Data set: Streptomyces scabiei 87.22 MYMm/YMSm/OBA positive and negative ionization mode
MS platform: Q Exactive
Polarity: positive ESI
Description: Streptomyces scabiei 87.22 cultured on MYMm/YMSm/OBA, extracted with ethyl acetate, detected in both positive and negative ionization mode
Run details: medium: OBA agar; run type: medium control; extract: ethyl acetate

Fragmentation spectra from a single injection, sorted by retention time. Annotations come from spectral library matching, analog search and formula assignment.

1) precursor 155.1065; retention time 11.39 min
strong (>30%): 113.9639 109.1015 [C8H13+ loss of CH2O2] 95.0860 [C7H11+ loss of C2H4O2] 81.0705 [C6H9+ loss of C3H6O2]
medium (5-30%): 155.1064 [C9H15O2+ (precursor)] 137.0961 [C9H13O+ loss of H2O] 131.9744 119.0857 [C9H11+ loss of 2 H2O] 95.0497 [C6H7O+ loss of C3H8O] 93.0704 [C7H9+ loss of C2H6O2] 91.0547 [C7H7+ loss of C2H8O2] 90.9482 72.9378 71.0499 [C4H7O+ loss of C5H8O]
Call: Ion formula C9H15O2+; adduct and structure open. (p = 1.00)

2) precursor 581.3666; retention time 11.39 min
strong (>30%): 440.2727 370.2306 228.1310 227.1278 [C12H19O4+] 189.1122 [C9H17O4+] 126.0997 125.0964 [C8H13O+] 109.1016 [C8H13+] 107.0859 [C8H11+] 97.1017 [C7H13+] 93.0704 [C7H9+] 83.0862 [C6H11+] 81.0705 [C6H9+] 79.0548 [C6H7+]
Call: Ion formula C32H53O9+; adduct and structure open. (p = 0.99)

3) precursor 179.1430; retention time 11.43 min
strong (>30%): 121.1014 [C9H13+ loss of C3H6O] 107.0859 [C8H11+ loss of C4H8O] 93.0704 [C7H9+ loss of C5H10O] 81.0705 [C6H9+ loss of C6H10O] 79.0548 [C6H7+]
medium (5-30%): 163.1482 163.1118 [C11H15O+ loss of CH4] 145.1011 [C11H13+ loss of CH6O] 135.1169 [C10H15+ loss of C2H4O] 119.0858 [C9H11+ loss of C3H8O] 116.9722 95.0860 [C7H11+ loss of C5H8O] 83.0861 [C6H11+ loss of C6H8O] 83.0497 [C5H7O+ loss of C7H12]
Call: Ion formula C12H19O+; adduct and structure open. (p = 1.00)

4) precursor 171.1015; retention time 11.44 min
strong (>30%): 97.1016 [C7H13+ loss of C2H2O3] 83.0861 [C6H11+ loss of C3H4O3]
medium (5-30%): 125.0962 [C8H13O+ loss of CH2O2] 107.0859 [C8H11+ loss of CH2O2 + H2O] 101.0601 [C5H9O2+ loss of C4H6O] 93.0704 [C7H9+ loss of C2H6O3] 83.0498 [C5H7O+ loss of C4H8O2] 81.0705 [C6H9+ loss of C3H6O3] 79.0548 [C6H7+ loss of C3H8O3]
weak (<5%): 143.0855 135.0804 [C9H11O+ loss of 2 H2O] 129.0700 111.0808 91.0546 [C7H7+ loss of C2H8O3]
Call: Ion formula C9H15O3+; adduct and structure open. (p = 1.00)

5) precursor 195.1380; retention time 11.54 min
strong (>30%): 81.0340 [C5H5O+]
medium (5-30%): 179.1066 [C11H15O2+ loss of CH4] 161.0960 [C11H13O+ loss of CH6O] 133.1012 [C10H13+ loss of C2H6O2] 119.0857 [C9H11+ loss of C3H8O2] 105.0702 [C8H9+ loss of C4H10O2] 97.0652 [C6H9O+ loss of C6H10O] 95.0496 [C6H7O+] 93.0703 [C7H9+] 91.0547 [C7H7+] 83.0860 [C6H11+] 83.0497 [C5H7O+] 81.0704 [C6H9+] 79.0548 [C6H7+]
Call: Ion formula C12H19O2+; adduct and structure open. (p = 1.00)

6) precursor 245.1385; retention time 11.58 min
strong (>30%): 245.1375 [C12H21O5+ (precursor)] 189.1121 [C9H17O4+ loss of C3H4O] 125.0962 [C8H13O+] 97.1016 [C7H13+] 83.0861 [C6H11+]
medium (5-30%): 227.1273 [C12H19O4+ loss of H2O] 171.1015 [C9H15O3+ loss of C3H6O2] 135.0806 [C9H11O+] 107.0859 [C8H11+] 105.0702 [C8H9+] 93.0703 [C7H9+] 91.0547 [C7H7+] 81.0705 [C6H9+] 79.0548 [C6H7+]
Call: Ion formula C12H21O5+; adduct and structure open. Possibly formed in the source. (p = 0.97)

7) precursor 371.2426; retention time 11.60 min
strong (>30%): 371.2429 [C20H35O6+ (precursor)] 189.1122 [C9H17O4+] 127.1119 [C8H15O+] 125.0963 [C8H13O+] 97.1017 [C7H13+] 83.0861 [C6H11+]
medium (5-30%): 227.1278 [C12H19O4+] 171.1017 [C9H15O3+] 135.0806 [C9H11O+] 109.1015 [C8H13+] 107.0859 [C8H11+] 93.0704 [C7H9+] 81.0705 [C6H9+] 79.0549 [C6H7+]
Call: C20H35O6+; most likely C20H34O6 as [M+H]+. No structure assigned. (p = 0.81)

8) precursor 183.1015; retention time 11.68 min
strong (>30%): 183.1016 [C10H15O3+ (precursor)] 165.0910 [C10H13O2+ loss of H2O]
medium (5-30%): 147.1168 109.0287 [C6H5O2+ loss of C4H10O] 95.0860 [C7H11+ loss of C3H4O3] 81.0705 [C6H9+] 81.0341 [C5H5O+]
weak (<5%): 165.1273 123.1170 121.1013 119.0857 105.0702 95.0496 93.0703
Call: C10H15O3+; most likely C10H14O3 as [M+H]+. No structure assigned. (p = 0.99).
Chance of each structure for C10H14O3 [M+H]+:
  5-pentylfuran-2-carboxylic acid, CCCCCc1ccc(C(=O)O)o1 (33%)
  5-(3-methylbutyl)furan-2-carboxylic acid, CC(C)CCc1ccc(C(=O)O)o1 (11%)
  5-pentylfuran-3-carboxylic acid, CCCCCc1cc(C(=O)O)co1 (4%)
  something else (52%)

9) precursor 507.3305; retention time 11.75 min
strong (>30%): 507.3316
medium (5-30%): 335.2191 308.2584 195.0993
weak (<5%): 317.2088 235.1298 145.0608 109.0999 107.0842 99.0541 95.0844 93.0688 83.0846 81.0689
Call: Unassigned.

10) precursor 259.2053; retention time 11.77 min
strong (>30%): 259.2055 [C18H27O+ (precursor)] 241.1949 [C18H25+ loss of H2O] 185.1325 [C14H17+ loss of C4H10O] 173.1325 [C13H17+ loss of C5H10O] 171.1168 [C13H15+ loss of C5H12O] 159.1168 [C12H15+] 145.1012 [C11H13+] 133.1012 [C10H13+] 131.0856 [C10H11+] 117.0701 [C9H9+] 105.0703 [C8H9+]
medium (5-30%): 147.1168 [C11H15+] 143.0855 [C11H11+] 119.0857 [C9H11+]
Call: Ion formula C18H27O+; adduct and structure open. Likely class: Fatty Acyls. (p = 1.00)

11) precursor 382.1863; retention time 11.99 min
strong (>30%): 202.1073 [C9H16NO4+] 138.0914 [C8H12NO+] 95.0860 [C7H11+] 88.0399 [C3H6NO2+]
medium (5-30%): 382.1856 [C19H28NO7+ (precursor)] 364.1754 [C19H26NO6+ loss of H2O] 326.1229 312.1075 [C14H18NO7+ loss of C5H10] 200.0918 [C9H14NO4+] 174.1127 [C8H16NO3+] 156.1020 [C8H14NO2+] 123.0806 [C8H11O+] 110.0967 [C7H12N+] 81.0705 [C6H9+]
Call: C19H28NO7+; most likely C19H27NO7 as [M+H]+. No structure assigned. (p = 0.76)

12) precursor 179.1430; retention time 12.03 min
strong (>30%): 121.1014 [C9H13+ loss of C3H6O] 116.9722 107.0859 [C8H11+ loss of C4H8O] 93.0704 [C7H9+ loss of C5H10O] 81.0705 [C6H9+ loss of C6H10O] 79.0549 [C6H7+]
medium (5-30%): 163.1483 163.1117 [C11H15O+ loss of CH4] 145.1011 [C11H13+ loss of CH6O] 135.1169 [C10H15+ loss of C2H4O] 98.9846 97.0289 95.0860 [C7H11+ loss of C5H8O] 83.0861 [C6H11+ loss of C6H8O]
Call: Ion formula C12H19O+; adduct and structure open. (p = 1.00)

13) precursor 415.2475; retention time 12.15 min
strong (>30%): 161.0961 [C11H13O+] 145.1012 [C11H13+] 143.0856 [C11H11+] 133.1013 [C10H13+] 123.0806 [C8H11O+] 119.0857 [C9H11+] 109.1015 [C8H13+] 109.0651 [C7H9O+] 107.0859 [C8H11+] 105.0702 [C8H9+] 95.0860 [C7H11+] 95.0496 [C6H7O+] 93.0704 [C7H9+] 81.0705 [C6H9+]
Call: Ion formula C25H35O5+; adduct and structure open. (p = 0.98)

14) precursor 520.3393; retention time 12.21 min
strong (>30%): 184.0733 [C5H15NO4P+] 104.1074 [C5H14NO+] 86.0970 [C5H12N+]
medium (5-30%): 503.3333 193.1224 [C12H17O2+] 185.0769 125.0000 [C2H6O4P+] 105.1106 87.1002 81.0705 [C6H9+]
weak (<5%): 109.1015 97.1017 95.0860 71.0736
Call: [M+H]+ of LPC 18:2, C26H50NO7P (rule-based lipid annotation). Double-bond position and branching are not determined.

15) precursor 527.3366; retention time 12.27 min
strong (>30%): 173.1325 [C13H17+] 161.0961 [C11H13O+] 145.1012 [C11H13+] 133.1012 [C10H13+] 123.0806 [C8H11O+] 121.1014 [C9H13+] 119.0857 [C9H11+] 109.0651 [C7H9O+] 107.0859 [C8H11+] 105.0702 [C8H9+] 95.0860 [C7H11+] 93.0704 [C7H9+] 83.0497 [C5H7O+] 81.0705 [C6H9+]
Call: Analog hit: Cucurbitacin IIb | CC(C)(O)CCC(=O)C(C)(O)C1C(O)CC2(C)C3CC=C4C(CC(O)C(O)C4(C)C)C3(C)C(=O)CC12C | [M+H-2H2O]+ | delta +42.0106 | +C2H2O. Ion formula C32H47O6+. The scaffold is a hypothesis.

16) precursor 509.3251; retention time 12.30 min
strong (>30%): 187.1118 [C13H15O+] 173.1326 [C13H17+] 163.1117 [C11H15O+] 145.1012 [C11H13+] 135.0805 [C9H11O+] 133.1013 [C10H13+] 121.1014 [C9H13+] 119.0857 [C9H11+] 107.0859 [C8H11+] 105.0702 [C8H9+] 95.0860 [C7H11+] 93.0704 [C7H9+] 83.0497 [C5H7O+] 81.0705 [C6H9+]
Call: Tentative composition C32H45O5+. (p = 0.79)

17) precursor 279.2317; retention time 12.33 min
strong (>30%): 109.1015 [C8H13+] 95.0860 [C7H11+] 81.0705 [C6H9+]
medium (5-30%): 279.2318 [C18H31O2+ (precursor)] 173.1325 137.1325 [C10H17+] 135.1169 [C10H15+] 131.0857 [C10H11+] 123.1170 [C9H15+] 121.1014 [C9H13+] 107.0859 [C8H11+] 93.0704 [C7H9+] 83.0861 [C6H11+] 79.0548 [C6H7+]
Call: C18H30O2, seen as [M+H]+: FA 18:3.

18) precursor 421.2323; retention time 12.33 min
strong (>30%): 421.2325 [C18H39NaO7P+ (precursor)]
medium (5-30%): 321.1438 [C12H27NaO6P+] 221.0550 [C6H15NaO5P+] 146.9818 [C2H5NaO4P+]
weak (<5%): 203.0445 [C6H13NaO4P+] 141.0887 [C6H14NaO2+] 120.9662
Call: C18H39NaO7P+; most likely C18H39O7P as [M+Na]+. No structure assigned. Likely class: Organic phosphoric acids and derivatives. (p = 1.00).
Chance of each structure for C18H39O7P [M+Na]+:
  Tri(butoxyethyl)phosphate, CCCCOCCOP(=O)(OCCOCCCC)OCCOCCCC (17%)
  something else (83%)

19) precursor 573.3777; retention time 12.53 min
strong (>30%): 343.2220 275.1228 161.0551 137.0961 [C9H13O+] 133.1013 [C10H13+] 123.1169 [C9H15+] 121.1014 [C9H13+] 119.0858 [C9H11+] 107.0859 [C8H11+] 99.0809 [C6H11O+] 95.0860 [C7H11+] 93.0704 [C7H9+] 83.0498 [C5H7O+] 81.0705 [C6H9+]
Call: Ion formula C34H53O7+; adduct and structure open. (p = 1.00)

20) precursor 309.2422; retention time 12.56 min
strong (>30%): 293.2117 275.2011 125.0599 [C7H9O2+] 111.0808 [C7H11O+] 109.1016 [C8H13+] 107.0859 [C8H11+] 97.0652 [C6H9O+] 95.0861 [C7H11+] 95.0496 [C6H7O+] 93.0704 [C7H9+] 83.0862 [C6H11+] 81.0705 [C6H9+] 79.0549 [C6H7+] 71.0863 [C5H11+]
Call: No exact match. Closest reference: FA 18:2 ([M+H]+ 281.2475), shifted by +27.9949 (+CO). Ion C19H33O3+, neutral C19H32O3. Treat the relationship as a lead only.

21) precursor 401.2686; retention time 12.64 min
strong (>30%): 168.0735 167.0702 [C9H11O3+] 135.1169 [C10H15+] 133.1012 [C10H13+] 123.0807 [C8H11O+] 121.1013 [C9H13+] 119.0857 [C9H11+] 108.0892 107.0858 [C8H11+] 105.0703 [C8H9+] 95.0860 [C7H11+] 94.0737 93.0704 [C7H9+] 81.0705 [C6H9+]
Call: Ion formula C25H37O4+; adduct and structure open. (p = 0.98).
Chance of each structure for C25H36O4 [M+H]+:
  cacospongionolide, CC1CCC23CC2(C)CCCC3C1(C)CCC1=CCC(C2=CC(=O)OC2O)OC1 (8%)
  cacospongionolide B, C=C1CCCC2C1(C)CCC(C)C2(C)CCC1=CCC(C2=CC(=O)OC2O)OC1 (6%)
  something else (86%)

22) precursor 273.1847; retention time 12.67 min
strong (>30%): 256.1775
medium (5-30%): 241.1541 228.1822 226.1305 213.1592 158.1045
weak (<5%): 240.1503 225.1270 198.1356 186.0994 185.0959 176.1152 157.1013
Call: No annotation.

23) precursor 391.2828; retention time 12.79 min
strong (>30%): 391.2851 [C24H39O4+ (precursor)] 275.2004 [C18H27O2+] 71.0862 [C5H11+]
medium (5-30%): 373.2726 289.2160 [C19H29O2+] 249.1849 [C16H25O2+] 179.1065 [C11H15O2+] 149.0233 [C8H5O3+] 109.1016 [C8H13+] 109.0288 [C6H5O2+] 99.0809 [C6H11O+] 95.0860 [C7H11+] 93.0704 [C7H9+] 81.0705 [C6H9+]
Call: Ion formula C24H39O4+; adduct and structure open. (p = 0.98)

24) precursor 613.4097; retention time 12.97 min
strong (>30%): 173.1325 [C13H17+] 145.1012 [C11H13+] 137.0961 [C9H13O+] 133.1013 [C10H13+] 123.0806 [C8H11O+] 121.1013 [C9H13+] 119.0857 [C9H11+] 109.1015 [C8H13+] 107.0858 [C8H11+] 105.0703 [C8H9+] 99.0809 95.0860 [C7H11+] 93.0703 [C7H9+] 81.0705 [C6H9+]
Call: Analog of carbenoxolone (CC1(C(=O)O)CCC2(C)CCC3(C)C(=CC(=O)C4C5(C)CCC(OC(=O)CCC(=O)O)C(C)(C)C5CCC43C)C2C1); mass difference +42.0470, +C3H6. Formula C37H56O7, [M+H]+. The scaffold is a hypothesis.

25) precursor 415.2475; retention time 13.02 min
strong (>30%): 161.0960 [C11H13O+] 145.1011 [C11H13+] 143.0854 [C11H11+] 133.1012 [C10H13+] 123.0805 [C8H11O+] 119.0857 [C9H11+] 109.1014 [C8H13+] 109.0650 [C7H9O+] 107.0858 [C8H11+] 105.0702 [C8H9+] 95.0859 [C7H11+] 95.0496 [C6H7O+] 93.0703 [C7H9+] 81.0704 [C6H9+]
Call: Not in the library, but it fragments like Atranone B (COC1=C(C(C)C)C2CC=C(C)C3OC(C)(O)C4C(=O)OC(=C(C)CCC2(C)OC1=O)C34) offset by -31.9898 = -O2. Likely C25H34O5, observed as [M+H]+. The link is tentative.

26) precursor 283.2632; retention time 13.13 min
strong (>30%): 247.2421 [C18H31+ loss of 2 H2O] 149.1325 [C11H17+] 135.1169 [C10H15+] 121.1014 [C9H13+] 109.1015 [C8H13+] 107.0859 [C8H11+] 97.1016 [C7H13+] 97.0652 [C6H9O+] 95.0860 [C7H11+] 93.0704 [C7H9+] 85.1017 [C6H13+] 83.0861 [C6H11+] 81.0705 [C6H9+] 71.0862 [C5H11+]
Call: [M+H]+ of C18H34O2. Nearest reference: FA 18:1; the fit is partial. The chain is known only by its carbons and double bonds.

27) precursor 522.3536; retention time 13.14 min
strong (>30%): 184.0734 [C5H15NO4P+]
medium (5-30%): 125.0000 [C2H6O4P+] 86.0970 [C5H12N+]
weak (<5%): 504.3381 481.3299 139.1115 121.1015 109.1014 104.1075 97.1018 95.0860 93.0702 81.0705 79.0549
Call: LPC 18:1, C26H52NO7P, [M+H]+; lysophosphatidylcholine by its class-specific fragments. Double-bond position and branching are not determined.

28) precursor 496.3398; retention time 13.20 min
strong (>30%): 184.0733 [C5H15NO4P+] 104.1074 [C5H14NO+] 86.0970 [C5H12N+]
medium (5-30%): 496.3403 [C24H51NO7P+ (precursor)] 478.3288 [C24H49NO6P+ loss of H2O] 125.0000 [C2H6O4P+]
weak (<5%): 436.2898 313.2736 258.1103 184.0476 98.9846 95.0860 71.0862 71.0737
Call: lysophosphatidylcholine; LPC 16:0; C24H50NO7P; [M+H]+.

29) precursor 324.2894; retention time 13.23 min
strong (>30%): 324.2896 [C20H38NO2+ (precursor)] 109.1015 [C8H13+] 95.0860 [C7H11+] 81.0705 [C6H9+]
medium (5-30%): 307.2628 [C20H35O2+ loss of NH3] 306.2791 [C20H36NO+ loss of H2O] 245.2264 [C18H29+ loss of C2H9NO2] 133.1013 [C10H13+] 123.1170 [C9H15+] 121.1013 [C9H13+] 97.1016 [C7H13+] 93.0704 [C7H9+] 83.0861 [C6H11+] 79.0549 [C6H7+]
Call: Ion formula C20H38NO2+; adduct and structure open. (p = 1.00)

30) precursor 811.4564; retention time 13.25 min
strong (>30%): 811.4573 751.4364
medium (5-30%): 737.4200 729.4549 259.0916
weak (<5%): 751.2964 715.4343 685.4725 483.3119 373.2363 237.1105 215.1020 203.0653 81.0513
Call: No annotation.
